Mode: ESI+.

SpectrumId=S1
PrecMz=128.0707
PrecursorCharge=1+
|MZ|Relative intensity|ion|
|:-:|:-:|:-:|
|55.054|14|C4H7+|
|58.029|9|C2H4NO+|
|60.045|14|C2H6NO+|
|69.034|190|C4H5O+|
|69.070|9|C5H9+|
|71.049|61|C4H7O+|
|72.045|33|C3H6NO+|
|82.065|105|C5H8N+|
|83.086|39||
|99.068|9||
|100.076|181|C5H10NO+|
|110.060|54|C6H8NO+|
|128.071|1000|C6H10NO2+ precursor|
END
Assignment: C6H10NO2+; most likely C6H9NO2 as [M+H]+. No structure assigned. Confidence 0.86. Retention time: 6.8 min.

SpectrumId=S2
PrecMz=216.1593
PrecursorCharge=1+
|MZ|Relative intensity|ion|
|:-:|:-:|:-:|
|69.034|47|C4H5O+|
|86.097|234|C5H12N+|
|112.112|339|C7H14N+|
|130.123|405|C7H16NO+|
|133.065|17||
|143.071|154|C7H11O3+|
|198.149|43|C11H20NO2+|
|216.160|1000|C11H22NO3+ precursor|
END
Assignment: C11H22NO3+; most likely C11H21NO3 as [M+H]+. No structure assigned. Confidence 0.99. Retention time: 8.5 min.
Candidates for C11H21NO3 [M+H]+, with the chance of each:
- [3-(butylamino)-2-hydroxypropyl] 2-methylprop-2-enoate, C=C(C)C(=O)OCC(O)CNCCCC: 14%
- [3-(diethylamino)-2-hydroxypropyl] 2-methylprop-2-enoate, C=C(C)C(=O)OCC(O)CN(CC)CC: 4%
- none of these: 82%

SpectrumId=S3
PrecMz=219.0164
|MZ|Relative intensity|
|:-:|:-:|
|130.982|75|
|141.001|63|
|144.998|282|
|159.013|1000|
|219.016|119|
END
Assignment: Not annotated. Retention time: 8.6 min.

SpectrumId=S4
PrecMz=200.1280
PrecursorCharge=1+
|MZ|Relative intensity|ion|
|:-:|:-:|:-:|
|56.050|21|C3H6N+|
|69.034|121|C4H5O+|
|70.065|50|C4H8N+|
|72.081|12|C4H10N+|
|74.097|30|C4H12N+|
|75.100|14||
|88.076|27|C4H10NO+|
|96.081|29|C6H10N+|
|114.092|73|C6H12NO+|
|126.091|21|C7H12NO+|
|127.076|17|C7H11O2+|
|142.087|13|C7H12NO2+|
|143.070|32|C7H11O3+|
|159.013|18||
|160.012|26||
|182.118|31|C10H16NO2+|
|186.024|21||
|200.128|1000|C10H18NO3+ precursor|
END
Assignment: Ion formula C10H18NO3+; adduct and structure open. Confidence 0.99. Retention time: 8.5 min.

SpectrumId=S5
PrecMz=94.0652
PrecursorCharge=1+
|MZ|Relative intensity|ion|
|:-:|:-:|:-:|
|53.039|31|C4H5+|
|57.935|7||
|65.039|16|C5H5+|
|66.047|104||
|77.039|6|C6H5+|
|92.058|14||
|94.065|1000|C6H8N+ precursor|
END
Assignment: Ion formula C6H8N+; adduct and structure open. Class: Benzene and substituted derivatives. Confidence 1.00. Retention time: 8.7 min.

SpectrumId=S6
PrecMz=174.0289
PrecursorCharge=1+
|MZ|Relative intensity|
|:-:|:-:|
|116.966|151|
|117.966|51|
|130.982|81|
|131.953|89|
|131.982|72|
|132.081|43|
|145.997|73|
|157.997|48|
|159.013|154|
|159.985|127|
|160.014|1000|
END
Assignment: No annotation. Retention time: 7.6 min.

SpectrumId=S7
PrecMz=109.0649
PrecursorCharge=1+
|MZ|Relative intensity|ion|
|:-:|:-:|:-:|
|53.039|42|C4H5+|
|55.055|60|C4H7+|
|67.054|1000|C5H7+|
|69.070|42||
|72.937|122||
|79.054|172|C6H7+|
|81.034|69|C5H5O+|
|81.070|558|C6H9+|
|90.948|96||
|91.054|72|C7H7+|
|94.042|134|C6H6O+•|
|107.049|43||
|107.086|53||
|109.065|984|C7H9O+ precursor|
END
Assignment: Ion formula C7H9O+; adduct and structure open. Confidence 1.00. Retention time: 7.5 min.

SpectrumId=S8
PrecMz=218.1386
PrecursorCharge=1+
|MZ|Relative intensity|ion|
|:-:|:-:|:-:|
|56.050|55|C3H6N+|
|69.034|333|C4H5O+|
|70.065|186|C4H8N+|
|72.081|64|C4H10N+|
|84.081|46|C5H10N+|
|88.076|226|C4H10NO+|
|96.081|49|C6H10N+|
|112.048|46||
|114.092|289|C6H12NO+|
|127.076|270|C7H11O2+|
|132.102|935|C6H14NO2+|
|143.071|258|C7H11O3+|
|155.070|52|C8H11O3+|
|156.074|174||
|158.017|150||
|182.118|50|C10H16NO2+|
|200.128|1000|C10H18NO3+|
|218.139|315|C10H20NO4+ precursor|
END
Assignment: Ion formula C10H20NO4+; adduct and structure open. Confidence 1.00. Retention time: 8.4 min.

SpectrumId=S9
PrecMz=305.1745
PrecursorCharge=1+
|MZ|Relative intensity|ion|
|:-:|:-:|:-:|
|60.885|195||
|69.034|326|C4H5O+|
|157.102|356|C12H13+|
|166.087|234||
|185.133|458|C14H17+|
|199.112|292|C14H15O+|
|207.086|449||
|213.128|1000|C15H17O+|
|227.108|269|C15H15O2+|
|241.123|449|C16H17O2+|
|305.175|321|C18H25O4+ precursor|
END
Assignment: Ion formula C18H25O4+; adduct and structure open. Confidence 0.99. Retention time: 6.9 min.

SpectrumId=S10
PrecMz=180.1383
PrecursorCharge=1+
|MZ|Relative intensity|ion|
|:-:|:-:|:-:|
|162.128|1000|C11H16N+|
|180.139|324|C11H18NO+ precursor|
END
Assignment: Ion formula C11H18NO+; adduct and structure open. Confidence 1.00. Retention time: 6.4 min.

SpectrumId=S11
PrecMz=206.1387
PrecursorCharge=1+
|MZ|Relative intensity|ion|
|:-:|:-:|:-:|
|58.065|88|C3H8N+|
|69.070|40|C5H9+|
|74.024|82|C2H4NO2+|
|76.076|1000|C3H10NO+|
|102.055|253|C4H8NO2+ from *C(=O)NCCCO|
|103.076|61|C5H11O2+ from *C(O)C(C)(C)CO|
|170.118|167|C9H16NO2+|
|188.128|350|C9H18NO3+|
|206.139|677|C9H20NO4+ precursor|
END
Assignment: [M+H]+, C9H19NO4, CC(C)(CO)C(O)C(=O)NCCCO, Dexpanthenol [level 2]. Belongs to Lipids and lipid-like molecules > Fatty Acyls. Retention time: 8.2 min.

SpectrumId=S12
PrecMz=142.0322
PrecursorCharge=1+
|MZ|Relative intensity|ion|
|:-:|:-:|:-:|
|96.045|101|C5H6NO+|
|124.022|1000|C6H6NS+|
|127.009|68||
|142.032|168|C6H8NOS+ precursor|
END
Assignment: Ion formula C6H8NOS+; adduct and structure open. Confidence 1.00. Retention time: 8.1 min.

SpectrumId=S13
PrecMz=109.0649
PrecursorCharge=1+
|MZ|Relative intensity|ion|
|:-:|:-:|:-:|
|53.039|38|C4H5+|
|55.054|36|C4H7+|
|67.054|695|C5H7+|
|69.070|29||
|72.937|39||
|79.054|182|C6H7+|
|81.034|39|C5H5O+|
|81.070|460|C6H9+|
|91.054|66|C7H7+|
|94.041|135|C6H6O+•|
|95.049|42|C6H7O+|
|107.049|39||
|109.065|1000|C7H9O+ precursor|
END
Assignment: C7H9O+; most likely C7H8O as [M+H]+. No structure assigned. Confidence 0.99. Retention time: 8.6 min.

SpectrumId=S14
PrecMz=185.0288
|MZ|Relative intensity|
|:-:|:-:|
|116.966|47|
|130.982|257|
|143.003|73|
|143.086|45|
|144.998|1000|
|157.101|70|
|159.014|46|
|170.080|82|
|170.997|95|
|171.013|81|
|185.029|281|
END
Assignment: Unassigned. Retention time: 8.4 min.

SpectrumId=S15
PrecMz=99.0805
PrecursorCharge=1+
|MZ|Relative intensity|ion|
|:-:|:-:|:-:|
|53.039|251|C4H5+|
|53.973|41||
|55.054|108|C4H7+|
|56.050|90||
|57.034|179|C3H5O+|
|58.065|87||
|71.049|524|C4H7O+|
|79.054|717||
|80.980|47||
|81.070|822|C6H9+|
|99.081|1000|C6H11O+ precursor|
END
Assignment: C6H11O+; most likely C6H10O as [M+H]+. No structure assigned. Confidence 0.99. Retention time: 8.8 min.
Candidates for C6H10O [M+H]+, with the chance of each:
- Methylpentynol, C#CC(C)(O)CC: 17%
- Cyclohexanone, O=C1CCCCC1: 6%
- 1-cyclobutylethanone, CC(=O)C1CCC1: 5%
- none of these: 72%

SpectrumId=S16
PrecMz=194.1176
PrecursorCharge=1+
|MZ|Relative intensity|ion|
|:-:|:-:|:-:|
|91.054|1000|C7H7+|
|102.055|147|C4H8NO2+|
|194.118|488|C11H16NO2+ precursor|
END
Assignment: Ion formula C11H16NO2+; adduct and structure open. Confidence 0.99. Retention time: 7.0 min.

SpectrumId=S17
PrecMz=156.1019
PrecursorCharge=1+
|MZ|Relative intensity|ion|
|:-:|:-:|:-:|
|58.065|266|C3H8N+|
|69.070|27|C5H9+|
|71.049|27|C4H7O+|
|83.049|24|C5H7O+|
|86.060|80|C4H8NO+|
|95.086|26|C7H11+|
|97.065|20|C6H9O+|
|98.060|188|C5H8NO+|
|109.967|20||
|110.071|42||
|111.081|21|C7H11O+|
|112.076|19|C6H10NO+|
|113.060|31|C6H9O2+|
|114.092|61|C6H12NO+|
|128.107|27|C7H14NO+|
|138.092|93|C8H12NO+|
|139.076|34|C8H11O2+|
|156.102|1000|C8H14NO2+ precursor|
END
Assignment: Ion formula C8H14NO2+; adduct and structure open. Confidence 0.99. Retention time: 8.7 min.

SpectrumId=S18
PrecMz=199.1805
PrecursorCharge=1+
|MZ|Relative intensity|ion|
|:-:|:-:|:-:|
|69.070|48|C5H9+|
|74.097|1000|C4H12N+|
|83.086|45|C6H11+|
|85.076|74|C4H9N2+|
|100.076|316|C5H10NO+|
|129.070|44||
|142.098|477||
|143.086|78||
|144.998|73||
|157.102|66||
|171.117|83||
|184.993|81||
|199.181|444|C11H23N2O+ precursor|
END
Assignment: C11H23N2O+; most likely C11H22N2O as [M+H]+. No structure assigned. Class: Organic carbonic acids and derivatives. Confidence 0.95. Retention time: 6.8 min.
Candidates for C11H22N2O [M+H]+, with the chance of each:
- 3-cyclohexyl-1,1-diethylurea, CCN(CC)C(=O)NC1CCCCC1: 27%
- none of these: 73%

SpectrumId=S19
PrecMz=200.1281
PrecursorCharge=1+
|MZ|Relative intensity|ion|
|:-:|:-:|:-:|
|56.050|14|C3H6N+|
|57.070|10|C4H9+|
|69.034|106|C4H5O+|
|70.065|39|C4H8N+|
|72.081|10|C4H10N+|
|74.097|34|C4H12N+|
|75.100|19||
|88.076|31|C4H10NO+|
|96.081|26|C6H10N+|
|102.055|11|C4H8NO2+|
|114.092|63|C6H12NO+|
|126.092|27|C7H12NO+|
|127.075|11|C7H11O2+|
|142.087|10|C7H12NO2+|
|143.071|28|C7H11O3+|
|182.118|23|C10H16NO2+|
|186.024|23||
|200.129|1000|C10H18NO3+ precursor|
END
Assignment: Ion formula C10H18NO3+; adduct and structure open. Confidence 0.99. Retention time: 8.1 min.

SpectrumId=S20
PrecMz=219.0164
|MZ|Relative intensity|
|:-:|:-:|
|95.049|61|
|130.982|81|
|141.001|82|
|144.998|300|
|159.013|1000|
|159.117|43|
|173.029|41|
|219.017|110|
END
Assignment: Unassigned. Retention time: 8.2 min.

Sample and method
Mass spectrometer: Q Exactive HF
Preparation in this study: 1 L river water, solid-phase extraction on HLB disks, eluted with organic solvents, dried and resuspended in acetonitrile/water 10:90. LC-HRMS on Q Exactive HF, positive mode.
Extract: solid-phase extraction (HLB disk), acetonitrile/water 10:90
Method: LC-HRMS Q Exactive HF, positive mode
Setting: river, Luxembourg monitoring
Material: river surface water
Data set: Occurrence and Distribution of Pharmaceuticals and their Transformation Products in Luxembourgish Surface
Tags: non-target screening, MetFrag, open source, cheminformatics, transformation products, HRMS
